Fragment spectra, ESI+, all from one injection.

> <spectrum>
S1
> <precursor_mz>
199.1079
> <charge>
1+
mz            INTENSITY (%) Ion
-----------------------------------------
199.108       100           C9H15N2O3+ precursor
163.087       63            C9H11N2O+ loss of 2 H2O
181.097       46            C9H13N2O2+ loss of H2O
121.076       30            C7H9N2+ loss of C2H6O3
135.092       22            C8H11N2+ loss of CH2O2 + H2O
109.076       6             C6H9N2+ loss of C3H6O3
133.076       6             C8H9N2+ loss of CH6O3
137.071       5             C7H9N2O+ loss of C2H6O2
70.065        3             C4H8N+ loss of C5H7NO3
151.087       3             C8H11N2O+ loss of CH4O2
69.070        3             C5H9+ loss of C4H6N2O3
84.081        3             C5H10N+ loss of C4H5NO3
74.096        3             C4H12N+ loss of C5H3NO3
61.029        3             C2H5O2+ loss of C7H10N2O
111.117       3             C8H15+ loss of CN2O3
145.076       3             C9H9N2+ loss of 3 H2O
81.070        2
108.045       1
115.881       1
171.113       1
ID: Composition C9H15N2O3+; not identified further. Likely class: Diazines. Elutes at 147 s. CE 30.

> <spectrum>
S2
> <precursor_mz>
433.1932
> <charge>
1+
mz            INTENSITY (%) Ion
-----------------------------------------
86.097        100           C5H12N+
205.082       56            C7H13N2O5+
84.081        51            C5H10N+
433.192       39            C17H29N4O9+ precursor
229.119       34            C10H17N2O4+
415.184       22            C17H27N4O8+ loss of H2O
148.061       20            C5H10NO4+
129.103       17            C6H13N2O+
85.085        17
201.123       16            C9H17N2O3+
130.050       13            C5H8NO3+
320.109       13            C11H18N3O8+ loss of C6H11NO
187.072       11            C7H11N2O4+
170.046       10            C7H8NO4+
286.141       10            C12H20N3O5+ loss of C5H9NO4
102.056       10            C4H8NO2+
183.114       10
130.105       6
369.175       6
72.081        6             C4H10N+
302.097       5
84.045        4             C4H6NO+
ID: Likely formula C17H28N4O9 ([M+H]+, ion C17H29N4O9+). Likely class: Polypeptides. Elutes at 155 s. CE 30.

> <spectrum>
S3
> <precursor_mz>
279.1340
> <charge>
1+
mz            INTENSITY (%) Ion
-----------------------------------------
70.065        100           C4H8N+
279.134       55            C14H19N2O4+ precursor
261.088       2
84.081        2
182.081       2
149.024       2
86.097        1
136.076       1
ID: Tentative composition C14H19N2O4+. Elutes at 153 s. CE 30.
Possible structures for C14H18N2O4 [M+H]+ (probability): prolyltyrosine, O=C(O)C(Cc1ccc(O)cc1)NC(=O)C1CCCN1: 0.44; none of these: 0.56

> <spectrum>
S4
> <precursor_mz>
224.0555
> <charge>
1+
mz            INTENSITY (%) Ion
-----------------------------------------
162.055       100           C9H8NO2+ loss of CH2O3
164.034       1
206.045       1
134.060       1
ID: Likely formula C10H9NO5 ([M+H]+, ion C10H10NO5+). Elutes at 148 s. CE 30.
Possible structures for C10H9NO5 [M+H]+ (probability): 2,3-dihydro-3,5-dihydroxy-2-oxo-3-indoleacetic acid, O=C(O)CC1(O)C(=O)Nc2ccc(O)cc21: 0.46; 4,6-dihydroxy-2-oxo-1,3-dihydroquinoline-4-carboxylic acid, O=C1CC(O)(C(=O)O)c2cc(O)ccc2N1: 0.05; none of these: 0.49

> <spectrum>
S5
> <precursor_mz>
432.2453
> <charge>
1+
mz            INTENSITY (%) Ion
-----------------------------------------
432.247       100           C18H34N5O7+ precursor
84.081        56            C5H10N+
129.102       20            C6H13N2O+
319.161       5             C12H23N4O6+ loss of C6H11NO
301.151       4             C12H21N4O5+ loss of C6H13NO2
86.097        4             C5H12N+
101.108       4             C5H13N2+
215.139       2             C10H19N2O3+
216.143       2
169.097       2
186.124       2
132.102       2
168.113       2
204.098       2
415.219       2
345.053       2
141.103       1
201.124       1
284.125       1
110.097       1
70.065        1
173.055       1
ID: Likely formula C18H33N5O7 ([M+H]+, ion C18H34N5O7+). Elutes at 155 s. CE 30.
Possible structures for C18H33N5O7 [M+H]+ (probability): CC(C)CC(NC(=O)C(CC(=O)O)NC(=O)CNC(=O)C(N)CCCCN)C(=O)O (in silico): 0.12; CCC(C)C(NC(=O)C(CC(=O)O)NC(=O)CNC(=O)C(N)CCCCN)C(=O)O (in silico): 0.03; none of these: 0.85

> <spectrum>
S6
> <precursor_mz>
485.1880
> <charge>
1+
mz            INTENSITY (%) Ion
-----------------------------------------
127.050       100           C5H7N2O2+
117.055       11            C5H9O3+
99.044        7             C5H7O2+
81.034        5             C5H5O+
72.081        5             C4H10N+
110.071       5             C5H8N3+
243.098       4             C10H15N2O5+
70.065        4             C4H8N+
84.081        3
217.157       3
136.076       3
463.097       2
109.966       1
77.877        1
ID: Tentative composition C20H29N4O10+. Elutes at 150 s. CE 30.
Possible structures for C10H14N2O5 [2M+H]+ (probability): Thymidine, Cc1cn(C2CC(O)C(CO)O2)c(=O)[nH]c1=O: 0.30; none of these: 0.70

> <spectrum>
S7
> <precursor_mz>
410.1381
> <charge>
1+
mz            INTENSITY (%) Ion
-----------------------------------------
366.148       100           C17H24N3O4S+ loss of CO2
307.075       26            C14H15N2O4S+ loss of C4H9NO2
165.055       21            C9H9O3+
125.017       16            C5H5N2S+
135.055       13            C7H7N2O+
410.139       12            C18H24N3O6S+ precursor
289.064       10            C14H13N2O3S+ loss of C4H11NO3
127.033       8             C5H7N2S+
60.081        7             C3H10N+
247.053       6             C12H11N2O2S+ loss of C6H13NO4
261.070       3
271.053       2
67.042        2
126.024       2
84.081        1
ID: C18H24N3O6S+ fits the precursor and fragments; [M+H]+ of C18H23N3O6S. Structure not assigned. Elutes at 152 s. CE 30.

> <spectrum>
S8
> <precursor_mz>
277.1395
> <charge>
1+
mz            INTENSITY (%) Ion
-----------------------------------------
132.066       100           C5H10NO3+ loss of C6H11NO3
231.134       75            C10H19N2O4+ loss of CH2O2
277.140       75            C11H21N2O6+ precursor
86.061        42            C4H8NO+ loss of C7H13NO5
58.065        11
72.081        10            C4H10N+
84.081        9             C5H10N+ loss of C6H11NO6
185.129       9             C9H17N2O2+ loss of C2H4O4
86.097        8
144.102       7             C7H14NO2+ loss of C4H7NO4
136.076       7
70.065        6
213.124       5             C10H17N2O3+ loss of CH2O2 + H2O
187.108       5
259.130       5
104.071       4             C4H10NO2+ loss of C7H11NO4
159.113       4
102.055       4
210.136       4
231.108       3
118.086       3             C5H12NO2+ loss of C6H9NO4
139.059       3
ID: Level 3: related to the [M+H]+ ion of a known compound, CC(C)C(NCC(=O)NC(C(=O)O)C(C)C)C(=O)O, with +O -CH2 (+1.9793 Da). So [M+H]+ of C11H20N2O6. The link is tentative. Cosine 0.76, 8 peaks. Elutes at 157 s. CE 30.

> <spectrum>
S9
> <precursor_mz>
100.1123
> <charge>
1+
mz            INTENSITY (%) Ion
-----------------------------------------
83.086        100           C6H11+ loss of NH3
55.055        54            C4H7+ loss of C2H7N
100.112       31            C6H14N+ precursor
88.005        5
89.002        4
56.050        3
72.045        1
53.039        1
ID: Composition C6H14N+; not identified further. Likely class: Organonitrogen compounds. Elutes at 155 s. CE 30.

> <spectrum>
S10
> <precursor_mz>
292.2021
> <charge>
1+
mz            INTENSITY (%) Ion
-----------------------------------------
292.202       100           C16H26N3O2+ precursor
204.102       80            C12H14NO2+ loss of C4H12N2
72.081        38            C4H10N+
147.044       26            C9H7O2+ loss of C7H19N3
275.176       23            C16H23N2O2+ loss of NH3
221.129       13            C12H17N2O2+ loss of C4H9N
70.065        12            C4H8N+
84.081        10            C5H10N+
150.058       5
129.103       5             C6H13N2O+ loss of C10H13NO
144.102       4             C7H14NO2+ loss of C9H12N2
104.053       4
203.085       4
175.090       3
56.050        3
143.082       3
115.086       3
84.045        3
86.097        3
141.066       2
129.138       2
130.086       2
ID: Likely formula C16H25N3O2 ([M+H]+, ion C16H26N3O2+). Elutes at 158 s. CE 30.
Possible structures for C16H25N3O2 [M+H]+ (probability): NCCCCNCCCNC(=O)C=Cc1ccc(O)cc1 (in silico): 0.19; p-Coumaroyl spermidine, NCCCNCCCCNC(=O)C=Cc1ccc(O)cc1: 0.13; none of these: 0.68

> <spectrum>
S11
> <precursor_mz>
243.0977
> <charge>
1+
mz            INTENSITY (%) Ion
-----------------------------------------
127.050       100           C5H7N2O2+ from *n1cc(C)c(O)nc1=O
117.055       19            C5H9O3+ from *C1CC(O)C(CO)O1
99.044        10            C5H7O2+ loss of C5H8N2O3
225.123       6
207.113       5
81.034        5             C5H5O+ loss of C5H10N2O4
69.034        4             C4H5O+ loss of C6H10N2O4
189.102       3
73.028        3             C3H5O2+ loss of C7H10N2O3
71.049        2             C4H7O+ loss of C6H8N2O4
135.092       2
165.102       2
86.097        1
70.065        1
84.081        1
161.108       1
60.045        1
110.024       1             C5H4NO2+ loss of C5H11NO3
110.071       1
163.087       1
177.103       1
ID: Thymidine, C10H14N2O5, [M+H]+, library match (level 2). SMILES C1(O)CC(n2cc(C)c(O)nc2=O)OC1CO. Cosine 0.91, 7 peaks. Elutes at 149 s. CE 30.

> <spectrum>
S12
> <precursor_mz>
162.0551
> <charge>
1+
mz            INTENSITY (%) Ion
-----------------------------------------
162.055       100           C9H8NO2+ precursor
134.060       7             C8H8NO+ loss of CO
144.045       4             C9H6NO+ loss of H2O
116.049       2             C8H6N+ loss of CH2O2
116.070       2
73.028        1             C3H5O2+ loss of C6H3N
106.065       1             C7H8N+ loss of C2O2
138.986       1
ID: Composition C9H8NO2+; not identified further. Elutes at 147 s. CE 30.

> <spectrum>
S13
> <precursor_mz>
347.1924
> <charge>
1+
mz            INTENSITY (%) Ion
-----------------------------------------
329.183       100           C14H25N4O5+ loss of H2O
118.086       91            C5H12NO2+
230.077       88            C8H12N3O5+ loss of C6H15NO
72.081        85            C4H10N+
284.124       74            C12H18N3O5+ loss of C2H9NO
185.056       39            C7H9N2O4+ loss of C7H18N2O2
266.115       34            C12H16N3O4+ loss of C2H11NO2
312.119       33
70.029        31            C3H4NO+
184.108       30            C8H14N3O2+ loss of C6H13NO4
330.129       30
230.114       28            C9H16N3O4+ loss of C5H11NO2
140.071       25            C7H10NO2+
212.103       25            C9H14N3O3+ loss of C5H13NO3
70.065        23            C4H8N+
185.092       22            C8H13N2O3+ loss of C6H14N2O3
88.040        22            C3H6NO2+
157.061       20            C6H9N2O3+ loss of C8H18N2O3
141.103       19            C7H13N2O+
84.045        18            C4H6NO+
169.097       18            C8H13N2O2+ loss of C6H14N2O4
74.060        17            C3H8NO+
ID: Likely formula C14H26N4O6 ([M+H]+, ion C14H27N4O6+). Elutes at 154 s. CE 30.

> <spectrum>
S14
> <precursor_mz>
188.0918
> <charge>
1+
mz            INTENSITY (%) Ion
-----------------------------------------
142.086       100           C7H12NO2+ loss of CH2O2
98.060        44            C5H8NO+ loss of C3H6O3
188.092       8             C8H14NO4+ precursor
170.081       3
86.061        3
70.065        3
86.097        2
60.044        2
142.122       1
152.071       1
72.080        1
84.081        1
ID: Likely formula C8H13NO4 ([M+H]+, ion C8H14NO4+). Elutes at 152 s. CE 30.
Possible structures for C8H13NO4 [M+H]+ (probability): 2-hydroxy-4-(2-oxopyrrolidin-1-yl)butanoic acid, O=C(O)C(O)CCN1CCCC1=O: 0.24; 2-hydroxy-2-methyl-3-(2-oxopyrrolidin-1-yl)propanoic acid, CC(O)(CN1CCCC1=O)C(=O)O: 0.04; none of these: 0.72

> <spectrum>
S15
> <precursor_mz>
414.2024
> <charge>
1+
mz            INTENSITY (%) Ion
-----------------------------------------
414.203       100           C22H28N3O5+ precursor
285.123       28            C16H17N2O3+ loss of C6H11NO2
84.081        25            C5H10N+
369.181       15            C21H25N2O4+ loss of CH3NO
130.086       6             C6H12NO2+
225.102       6             C14H13N2O+ loss of C8H15NO4
224.095       4             C14H12N2O+•
353.174       4
70.065        2             C4H8N+
308.151       2
244.166       2             C11H22N3O3+ loss of C11H6O2
86.097        2             C5H12N+
301.188       1
324.171       1             C19H22N3O2+ loss of C3H6O3
207.093       1
129.102       1
127.087       1
354.180       1
147.113       1
336.168       1
285.160       1
249.103       1
ID: Tentative composition C22H28N3O5+. Elutes at 153 s. CE 30.

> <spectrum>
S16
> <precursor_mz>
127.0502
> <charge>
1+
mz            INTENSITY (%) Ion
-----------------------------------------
127.050       100           C5H7N2O2+ precursor
110.024       22            C5H4NO2+ loss of NH3
109.040       6             C5H5N2O+ loss of H2O
84.045        6             C4H6NO+ loss of HNCO
56.050        1             C3H6N+ loss of C2HNO2
82.029        1             C4H4NO+ loss of CH3NO
54.034        1             C3H4N+ loss of C2H3NO2
ID: Level 2: Thymine | C5H6N2O2 | [M+H]+ | Cc1cnc(O)nc1O. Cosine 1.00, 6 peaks. Co-elutes with S11, which gives this ion as a fragment: possibly formed in the source. Elutes at 148 s. CE 30.

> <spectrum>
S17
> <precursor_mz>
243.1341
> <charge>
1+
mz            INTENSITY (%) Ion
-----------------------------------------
243.134       100           C11H19N2O4+ precursor
189.102       20            C11H13N2O+ loss of 3 H2O
225.123       20            C11H17N2O3+ loss of H2O
207.113       17            C11H15N2O2+ loss of 2 H2O
147.091       7             C9H11N2+ loss of C2H8O4
165.102       5             C9H13N2O+ loss of C2H6O3
161.107       5             C10H13N2+ loss of CH6O4
177.103       5             C10H13N2O+ loss of CH6O3
127.050       4             C5H7N2O2+ loss of C6H12O2
84.081        3             C5H10N+ loss of C6H9NO4
135.092       3             C8H11N2+ loss of C3H8O4
163.087       2             C9H11N2O+ loss of C2H8O3
86.097        2             C5H12N+ loss of C6H7NO4
70.065        2             C4H8N+ loss of C7H11NO4
208.862       1
134.084       1
110.071       1
171.092       1             C11H11N2+ loss of H8O4
117.055       1             C5H9O3+ loss of C6H10N2O
195.113       1             C10H15N2O2+ loss of CH4O2
179.118       1             C10H15N2O+ loss of CH2O2 + H2O
130.087       1             C6H12NO2+ loss of C5H7NO2
ID: Composition C11H19N2O4+; not identified further. Elutes at 155 s. CE 30.

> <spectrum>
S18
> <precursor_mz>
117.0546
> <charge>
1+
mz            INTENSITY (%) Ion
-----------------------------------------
73.028        100           C3H5O2+ loss of C2H4O
71.049        69            C4H7O+ loss of CH2O2
69.034        61            C4H5O+ loss of CH4O2
81.034        32            C5H5O+ loss of 2 H2O
99.044        29            C5H7O2+ loss of H2O
53.039        24            C4H5+ loss of CH2O2 + H2O
57.034        22            C3H5O+ loss of C2H4O2
117.055       15            C5H9O3+ precursor
71.068        9
75.044        6             C3H7O2+ loss of C2H2O
62.006        6
112.981       5
111.879       5
ID: Composition C5H9O3+; not identified further. Elutes at 150 s. CE 30.

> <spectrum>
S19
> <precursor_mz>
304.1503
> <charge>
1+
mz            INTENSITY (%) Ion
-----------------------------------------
159.077       100           C6H11N2O3+ loss of C6H11NO3
187.072       100           C7H11N2O4+ loss of C5H11NO2
143.118       100           C7H15N2O+ loss of C5H7NO5
118.086       54            C5H12NO2+ loss of C7H10N2O4
72.081        50            C4H10N+
171.113       41            C8H15N2O2+ loss of C4H7NO4
86.097        31            C5H12N+
141.066       21            C6H9N2O2+ loss of C6H13NO4
75.056        13            C2H7N2O+
189.123       10            C8H17N2O3+ loss of C4H5NO3
233.114       8             C9H17N2O5+ loss of C3H5NO
84.081        8             C5H10N+
240.134       7             C11H18N3O3+ loss of CH2O2 + H2O
88.040        7             C3H6NO2+
142.050       6             C6H8NO3+ loss of C6H14N2O3
260.004       6
286.141       6
70.065        5             C4H8N+
70.029        5             C3H4NO+
175.108       5             C7H15N2O3+ loss of C5H7NO3
134.045       4             C4H8NO4+ loss of C8H14N2O2
74.023        4             C2H4NO2+
ID: Likely formula C12H21N3O6 ([M+H]+, ion C12H22N3O6+). Elutes at 150 s. CE 30.

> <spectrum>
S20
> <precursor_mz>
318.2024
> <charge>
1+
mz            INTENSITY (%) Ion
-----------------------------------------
72.081        100           C4H10N+
171.149       62            C9H19N2O+ loss of C5H9NO4
199.144       57            C10H19N2O2+ loss of C4H9NO3
86.097        30            C5H12N+
318.204       12            C14H28N3O5+ precursor
229.118       12            C10H17N2O4+ loss of C4H11NO
84.081        11            C5H10N+
201.124       10            C9H17N2O3+ loss of C5H11NO2
300.190       9
205.082       9             C7H13N2O5+ loss of C7H15N
130.087       8             C6H12NO2+ loss of C8H16N2O3
173.128       7             C8H17N2O2+ loss of C6H11NO3
219.134       7             C9H19N2O4+ loss of C5H9NO
120.066       4             C4H10NO3+ loss of C10H18N2O2
70.065        4
88.040        3
55.055        3
129.103       2
183.114       2
84.045        2
116.071       2
74.060        2
ID: Likely formula C14H27N3O5 ([M+H]+, ion C14H28N3O5+). Elutes at 157 s. CE 30.

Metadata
Mass spectrometer: Thermo Q Exactive Orbitrap
Run type: pooled QC
Sample: material: Feces; chromatography: Reversed phase; Thermo Hypersil GOLD aQ (100 x 2.1mm,1.9um)
Title: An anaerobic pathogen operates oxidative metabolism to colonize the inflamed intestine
